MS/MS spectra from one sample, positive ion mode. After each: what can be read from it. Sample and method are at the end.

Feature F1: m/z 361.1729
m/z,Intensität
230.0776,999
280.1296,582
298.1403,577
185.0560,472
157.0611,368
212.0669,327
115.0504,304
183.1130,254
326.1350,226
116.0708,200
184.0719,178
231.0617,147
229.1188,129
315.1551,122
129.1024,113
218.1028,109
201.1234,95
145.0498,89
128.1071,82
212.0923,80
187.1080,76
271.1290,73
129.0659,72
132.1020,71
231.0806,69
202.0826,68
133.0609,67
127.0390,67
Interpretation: Ion C14H25N4O7+, likely [M+H]+ of C14H24N4O7; structure open. Estimated probability 0.98. Eluted at 41 s.
Peaks:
  326.1350 C14H20N3O6+ loss of H2O + NH3
  298.1403 C13H20N3O5+ loss of CH5NO2
  280.1296 C13H18N3O4+ loss of CH7NO3
  271.1290 C12H19N2O5+ loss of C2H6N2O2
  231.0617 C8H11N2O6+
  230.0776 C8H12N3O5+
  229.1188 C10H17N2O4+
  218.1028 C9H16NO5+
  212.0923 C10H14NO4+
  212.0669 C8H10N3O4+
  202.0826 C7H12N3O4+
  201.1234 C9H17N2O3+
  187.1080 C8H15N2O3+
  185.0560 C7H9N2O4+
  184.0719 C7H10N3O3+
  183.1130 C9H15N2O2+
  157.0611 C6H9N2O3+
  145.0498 C6H9O4+
  133.0609 C4H9N2O3+
  132.1020 C6H14NO2+
  129.1024 C6H13N2O+
  129.0659 C5H9N2O2+
  128.1071 C7H14NO+
  127.0390 C6H7O3+
  116.0708 C5H10NO2+
  115.0504 C4H7N2O2+

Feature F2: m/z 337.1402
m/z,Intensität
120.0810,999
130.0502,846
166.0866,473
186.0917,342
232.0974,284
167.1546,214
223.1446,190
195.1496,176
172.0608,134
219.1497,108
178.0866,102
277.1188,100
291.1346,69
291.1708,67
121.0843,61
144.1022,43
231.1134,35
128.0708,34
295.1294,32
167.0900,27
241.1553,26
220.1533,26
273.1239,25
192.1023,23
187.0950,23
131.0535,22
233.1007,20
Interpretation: Ion C16H21N2O6+, likely [M+H]+ of C16H20N2O6; structure open. Class: Carboxylic acids and derivatives. Estimated probability 0.94. Eluted at 151 s.
Peaks:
  291.1346 C15H19N2O4+ loss of CH2O2
  277.1188 C14H17N2O4+ loss of C2H4O2
  232.0974 C13H14NO3+
  223.1446 C12H19N2O2+
  219.1497 C13H19N2O+
  186.0917 C12H12NO+
  178.0866 C10H12NO2+
  172.0608 C7H10NO4+
  166.0866 C9H12NO2+
  144.1022 C7H14NO2+
  130.0502 C5H8NO3+
  120.0810 C8H10N+
Structure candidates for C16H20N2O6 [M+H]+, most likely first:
  CC(=O)NC(CCC(=O)NC(Cc1ccccc1)C(=O)O)C(=O)O (in silico) 0.19
  other 0.81

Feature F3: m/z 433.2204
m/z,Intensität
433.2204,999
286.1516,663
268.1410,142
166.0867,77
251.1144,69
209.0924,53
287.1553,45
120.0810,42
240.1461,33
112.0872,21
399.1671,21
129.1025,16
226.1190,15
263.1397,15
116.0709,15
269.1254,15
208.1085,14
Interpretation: Ion C20H29N6O5+, likely [M+H]+ of C20H28N6O5; structure open. Class: Polypeptides. Estimated probability 0.96. Eluted at 116 s.
Peaks:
  433.2204 C20H29N6O5+ precursor
  286.1516 C11H20N5O4+
  268.1410 C11H18N5O3+
  251.1144 C11H15N4O3+
  240.1461 C10H18N5O2+
  209.0924 C10H13N2O3+
  166.0867 C9H12NO2+
  120.0810 C8H10N+
Structure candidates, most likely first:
  N=C(N)NCCCC(NC(=O)C1CCC(=O)N1)C(=O)NC(Cc1ccccc1)C(=O)O as [M+H]+ (in silico) 0.14
  Glu-Arg-Phe, NC(N)=NCCCC(NC(=O)C(N)CCC(=O)O)C(=O)NC(Cc1ccccc1)C(=O)O as [M+H-H2O]+ 0.04
  other 0.82

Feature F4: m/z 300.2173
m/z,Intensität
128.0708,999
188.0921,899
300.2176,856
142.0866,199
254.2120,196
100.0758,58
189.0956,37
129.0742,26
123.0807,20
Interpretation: Ion C16H30NO4+, likely [M+H]+ of C16H29NO4; structure open. Class: Carboxylic acids and derivatives. Estimated probability 0.99. Eluted at 285 s.
Peaks:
  300.2176 C16H30NO4+ precursor
  254.2120 C15H28NO2+ loss of CH2O2
  188.0921 C8H14NO4+
  142.0866 C7H12NO2+
  128.0708 C6H10NO2+
  100.0758 C5H10NO+
Structure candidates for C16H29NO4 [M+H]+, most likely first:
  4-(2-ethylhexoxy)-4-oxo-2-pyrrolidin-1-ylbutanoic acid, CCCCC(CC)COC(=O)CC(C(=O)O)N1CCCC1 0.22
  CCCCC(CC)COC(=O)CCN1CCCC1C(=O)O (in silico) 0.08
  other 0.70

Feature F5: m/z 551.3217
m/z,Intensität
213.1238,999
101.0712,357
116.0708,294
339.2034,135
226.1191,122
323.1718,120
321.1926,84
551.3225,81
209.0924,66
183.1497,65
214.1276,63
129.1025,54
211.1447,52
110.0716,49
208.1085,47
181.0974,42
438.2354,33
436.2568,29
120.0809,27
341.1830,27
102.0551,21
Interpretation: Ion C26H43N6O7+, likely [M+H]+ of C26H42N6O7; structure open. Estimated probability 0.95. Eluted at 139 s.
Peaks:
  551.3225 C26H43N6O7+ precursor
  339.2034 C16H27N4O4+
  323.1718 C15H23N4O4+
  321.1926 C16H25N4O3+
  226.1191 C10H16N3O3+
  213.1238 C10H17N2O3+
  211.1447 C11H19N2O2+
  209.0924 C10H13N2O3+
  208.1085 C10H14N3O2+
  183.1497 C10H19N2O+
  181.0974 C9H13N2O2+
  129.1025 C6H13N2O+
  116.0708 C5H10NO2+
  110.0716 C5H8N3+
  101.0712 C4H9N2O+

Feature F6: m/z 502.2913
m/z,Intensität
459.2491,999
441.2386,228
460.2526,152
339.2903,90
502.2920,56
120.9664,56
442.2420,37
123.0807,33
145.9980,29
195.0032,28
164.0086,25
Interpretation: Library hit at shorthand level: LPE 18:1 | C23H46NO7P | [M+Na]+. Eluted at 441 s.
Peaks:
  502.2920 C23H46NNaO7P+ precursor
  459.2491 C21H41NaO7P+ loss of C2H5N
  441.2386 C21H39NaO6P+ loss of C2H7NO
  339.2903 C21H39O3+
  195.0032 C3H9NaO6P+
  164.0086 C2H8NNaO4P+
  145.9980 C2H6NNaO3P+

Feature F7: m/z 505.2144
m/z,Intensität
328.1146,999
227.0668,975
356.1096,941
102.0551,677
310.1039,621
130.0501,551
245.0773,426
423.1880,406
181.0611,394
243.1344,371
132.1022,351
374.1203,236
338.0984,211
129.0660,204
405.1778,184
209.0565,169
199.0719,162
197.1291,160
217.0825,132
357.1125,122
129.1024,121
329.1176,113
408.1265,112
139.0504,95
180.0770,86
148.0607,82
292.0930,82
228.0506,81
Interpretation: Ion C20H33N4O11+, likely [M+H]+ of C20H32N4O11; structure open. Class: Polypeptides. Estimated probability 0.99. Eluted at 76 s.
Peaks:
  408.1265 C14H22N3O11+ loss of C6H11N
  405.1778 C19H25N4O6+
  374.1203 C14H20N3O9+
  356.1096 C14H18N3O8+
  328.1146 C13H18N3O7+
  310.1039 C13H16N3O6+
  245.0773 C9H13N2O6+
  243.1344 C11H19N2O4+
  228.0506 C9H10NO6+
  227.0668 C9H11N2O5+
  217.0825 C8H13N2O5+
  209.0565 C9H9N2O4+
  199.0719 C8H11N2O4+
  197.1291 C10H17N2O2+
  181.0611 C8H9N2O3+
  180.0770 C8H10N3O2+
  148.0607 C5H10NO4+
  139.0504 C6H7N2O2+
  132.1022 C6H14NO2+
  130.0501 C5H8NO3+
  129.1024 C6H13N2O+
  129.0660 C5H9N2O2+
  102.0551 C4H8NO2+

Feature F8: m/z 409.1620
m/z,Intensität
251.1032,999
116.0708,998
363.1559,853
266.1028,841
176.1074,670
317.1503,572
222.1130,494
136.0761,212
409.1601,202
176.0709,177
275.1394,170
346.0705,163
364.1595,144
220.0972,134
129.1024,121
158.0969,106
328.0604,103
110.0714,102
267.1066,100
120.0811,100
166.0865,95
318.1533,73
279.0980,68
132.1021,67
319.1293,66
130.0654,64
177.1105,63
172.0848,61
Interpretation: Ion C19H25N2O8+, likely [M+H]+ of C19H24N2O8; structure open. Class: Carboxylic acids and derivatives. Estimated probability 0.99. Eluted at 145 s.
Peaks:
  409.1601 C19H25N2O8+ precursor
  363.1559 C18H23N2O6+ loss of CH2O2
  319.1293 C16H19N2O5+ loss of C3H6O3
  317.1503 C17H21N2O4+ loss of C2H4O4
  279.0980 C13H15N2O5+
  275.1394 C15H19N2O3+
  266.1028 C13H16NO5+
  251.1032 C12H15N2O4+
  222.1130 C12H16NO3+
  220.0972 C12H14NO3+
  176.1074 C11H14NO+
  176.0709 C10H10NO2+
  166.0865 C9H12NO2+
  158.0969 C11H12N+
  136.0761 C8H10NO+
  132.1021 C6H14NO2+
  130.0654 C9H8N+
  129.1024 C6H13N2O+
  120.0811 C8H10N+
  116.0708 C5H10NO2+

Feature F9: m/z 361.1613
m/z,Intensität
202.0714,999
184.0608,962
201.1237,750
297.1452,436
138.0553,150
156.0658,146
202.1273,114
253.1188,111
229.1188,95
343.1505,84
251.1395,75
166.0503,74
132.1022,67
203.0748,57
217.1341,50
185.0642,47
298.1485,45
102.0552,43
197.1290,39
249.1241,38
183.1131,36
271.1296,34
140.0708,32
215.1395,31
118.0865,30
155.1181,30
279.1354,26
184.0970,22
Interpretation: Ion C15H25N2O8+, likely [M+H]+ of C15H24N2O8; structure open. Class: Carboxylic acids and derivatives. Estimated probability 0.99. Eluted at 175 s.
Peaks:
  343.1505 C15H23N2O7+ loss of H2O
  297.1452 C14H21N2O5+ loss of CH2O2 + H2O
  253.1188 C12H17N2O4+
  251.1395 C13H19N2O3+
  229.1188 C10H17N2O4+
  217.1341 C13H17N2O+
  202.0714 C8H12NO5+
  201.1237 C9H17N2O3+
  184.0608 C8H10NO4+
  166.0503 C8H8NO3+
  156.0658 C7H10NO3+
  138.0553 C7H8NO2+
  132.1022 C6H14NO2+
  102.0552 C4H8NO2+

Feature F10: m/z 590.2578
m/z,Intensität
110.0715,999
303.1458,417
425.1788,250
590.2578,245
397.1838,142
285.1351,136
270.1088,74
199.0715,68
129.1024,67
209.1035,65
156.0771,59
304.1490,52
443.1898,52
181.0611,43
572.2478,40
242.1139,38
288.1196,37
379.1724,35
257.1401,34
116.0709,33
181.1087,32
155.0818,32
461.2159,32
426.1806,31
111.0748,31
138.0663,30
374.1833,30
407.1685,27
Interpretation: Ion C26H36N7O9+, likely [M+H]+ of C26H35N7O9; structure open. Class: Polypeptides. Estimated probability 0.99. Eluted at 120 s.
Peaks:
  590.2578 C26H36N7O9+ precursor
  572.2478 C26H34N7O8+ loss of H2O
  443.1898 C17H27N6O8+
  425.1788 C17H25N6O7+
  397.1838 C16H25N6O6+
  303.1458 C15H19N4O3+
  285.1351 C15H17N4O2+
  270.1088 C11H16N3O5+
  209.1035 C9H13N4O2+
  199.0715 C8H11N2O4+
  181.0611 C8H9N2O3+
  156.0771 C6H10N3O2+
  129.1024 C6H13N2O+
  110.0715 C5H8N3+
Structure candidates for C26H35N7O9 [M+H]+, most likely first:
  CC(NC(=O)C(CO)NC(=O)C(N)CCC(=O)O)C(=O)NC(Cc1cnc[nH]1)C(=O)NC(Cc1ccccc1)C(=O)O (in silico) 0.21
  other 0.79

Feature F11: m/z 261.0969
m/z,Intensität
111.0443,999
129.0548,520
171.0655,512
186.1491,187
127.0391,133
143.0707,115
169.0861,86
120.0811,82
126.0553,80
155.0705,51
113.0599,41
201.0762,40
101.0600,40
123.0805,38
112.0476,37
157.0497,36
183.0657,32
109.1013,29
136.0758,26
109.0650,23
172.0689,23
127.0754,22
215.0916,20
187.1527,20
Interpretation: Composition C11H17O7+; not identified further. Estimated probability 0.98. Eluted at 245 s.
Peaks:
  201.0762 C9H13O5+ loss of C2H4O2
  171.0655 C8H11O4+ loss of C3H6O3
  169.0861 C9H13O3+ loss of C2H4O4
  155.0705 C8H11O3+
  143.0707 C7H11O3+
  129.0548 C6H9O3+
  127.0391 C6H7O3+
  113.0599 C6H9O2+
  111.0443 C6H7O2+

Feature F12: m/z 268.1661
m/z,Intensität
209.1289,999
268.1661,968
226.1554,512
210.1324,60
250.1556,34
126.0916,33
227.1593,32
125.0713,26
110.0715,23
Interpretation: Ion C13H22N3O3+, likely [M+H]+ of C13H21N3O3; structure open. Class: Carboxylic acids and derivatives. Estimated probability 0.94. Eluted at 71 s.
Peaks:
  268.1661 C13H22N3O3+ precursor
  226.1554 C11H20N3O2+ loss of C2H2O
  209.1289 C11H17N2O2+ loss of C2H5NO
Structure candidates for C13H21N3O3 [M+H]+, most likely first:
  CC(=O)NCCCCC1NC(=O)C2CCCN2C1=O (in silico) 0.21
  other 0.79

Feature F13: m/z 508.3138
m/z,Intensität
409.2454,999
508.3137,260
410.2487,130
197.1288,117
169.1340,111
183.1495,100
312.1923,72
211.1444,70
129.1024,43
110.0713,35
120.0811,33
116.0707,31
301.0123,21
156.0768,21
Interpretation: Ion C25H42N5O6+, likely [M+H]+ of C25H41N5O6; structure open. Class: Polypeptides. Estimated probability 0.95. Eluted at 139 s.
Peaks:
  508.3137 C25H42N5O6+ precursor
  409.2454 C20H33N4O5+ loss of C5H9NO
  312.1923 C15H26N3O4+
  211.1444 C11H19N2O2+
  197.1288 C10H17N2O2+
  183.1495 C10H19N2O+
  169.1340 C9H17N2O+
  129.1024 C6H13N2O+

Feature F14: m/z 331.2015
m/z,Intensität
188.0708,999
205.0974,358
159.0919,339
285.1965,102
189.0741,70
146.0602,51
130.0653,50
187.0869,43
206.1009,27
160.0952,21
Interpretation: [M+H]+, C19H26N2O3, CCCCCCCC(=O)NC(Cc1c[nH]c2ccccc12)C(=O)O, Trp-C8:0 [level 2]. Eluted at 369 s.
Peaks:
  285.1965 C18H25N2O+ loss of CH2O2
  205.0974 C11H13N2O2+ (*NC(Cc1c[nH]c2ccccc12)C(=O)O)
  188.0708 C11H10NO2+ (*C(Cc1c[nH]c2ccccc12)C(=O)O)
  187.0869 C11H11N2O+
  159.0919 C10H11N2+ tryptophan immonium
  146.0602 C9H8NO+
  130.0653 C9H8N+ indolylmethyl (quinolinium)

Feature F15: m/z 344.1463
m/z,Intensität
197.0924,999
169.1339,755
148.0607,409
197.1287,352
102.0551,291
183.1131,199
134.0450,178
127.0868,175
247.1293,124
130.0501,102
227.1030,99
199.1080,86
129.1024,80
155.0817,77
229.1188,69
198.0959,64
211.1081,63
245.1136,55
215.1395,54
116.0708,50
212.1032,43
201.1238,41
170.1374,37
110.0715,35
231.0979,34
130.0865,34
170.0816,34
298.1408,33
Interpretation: Ion C14H22N3O7+, likely [M+H]+ of C14H21N3O7; structure open. Estimated probability 0.95. Eluted at 40 s.
Peaks:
  247.1293 C10H19N2O5+ loss of C4H3NO2
  245.1136 C10H17N2O5+ loss of C4H5NO2
  229.1188 C10H17N2O4+
  227.1030 C10H15N2O4+
  215.1395 C10H19N2O3+
  212.1032 C9H14N3O3+
  211.1081 C10H15N2O3+
  201.1238 C9H17N2O3+
  199.1080 C9H15N2O3+
  197.1287 C10H17N2O2+
  197.0924 C9H13N2O3+
  183.1131 C9H15N2O2+
  169.1339 C9H17N2O+
  155.0817 C7H11N2O2+
  148.0607 C5H10NO4+
  134.0450 C4H8NO4+
  130.0501 C5H8NO3+
  129.1024 C6H13N2O+
  127.0868 C6H11N2O+
  116.0708 C5H10NO2+
  102.0551 C4H8NO2+

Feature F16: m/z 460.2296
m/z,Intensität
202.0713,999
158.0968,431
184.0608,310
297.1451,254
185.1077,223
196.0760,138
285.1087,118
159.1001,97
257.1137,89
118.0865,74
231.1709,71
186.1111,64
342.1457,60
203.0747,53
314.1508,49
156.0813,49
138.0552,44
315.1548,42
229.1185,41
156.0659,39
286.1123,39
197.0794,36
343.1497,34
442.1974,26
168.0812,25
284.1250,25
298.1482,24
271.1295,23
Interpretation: Ion C20H34N3O9+, likely [M+H]+ of C20H33N3O9; structure open. Class: Carboxylic acids and derivatives. Estimated probability 0.96. Eluted at 193 s.
Peaks:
  342.1457 C18H20N3O4+
  315.1548 C14H23N2O6+
  314.1508 C17H20N3O3+
  297.1451 C14H21N2O5+
  285.1087 C12H17N2O6+
  257.1137 C11H17N2O5+
  231.1709 C11H23N2O3+
  229.1185 C10H17N2O4+
  202.0713 C8H12NO5+
  196.0760 C13H10NO+
  185.1077 C12H13N2+
  184.0608 C8H10NO4+
  158.0968 C11H12N+
  156.0813 C11H10N+
  138.0552 C7H8NO2+
  118.0865 C5H12NO2+

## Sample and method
Organism or sample type: Rhodococcus sp. OK269
Mass spectrometer: Q Exactive
Study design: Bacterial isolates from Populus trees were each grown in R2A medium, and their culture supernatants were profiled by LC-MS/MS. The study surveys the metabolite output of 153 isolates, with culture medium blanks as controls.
Material: culture supernatant
Extract: methanol-water (1:1)
Method: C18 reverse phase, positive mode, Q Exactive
Medium: R2A
Strain: Rhodococcus sp. OK269
Dataset: Populus trees 153 microbial isolates
Keywords: Populus tree, Plant-microbiome
Accession: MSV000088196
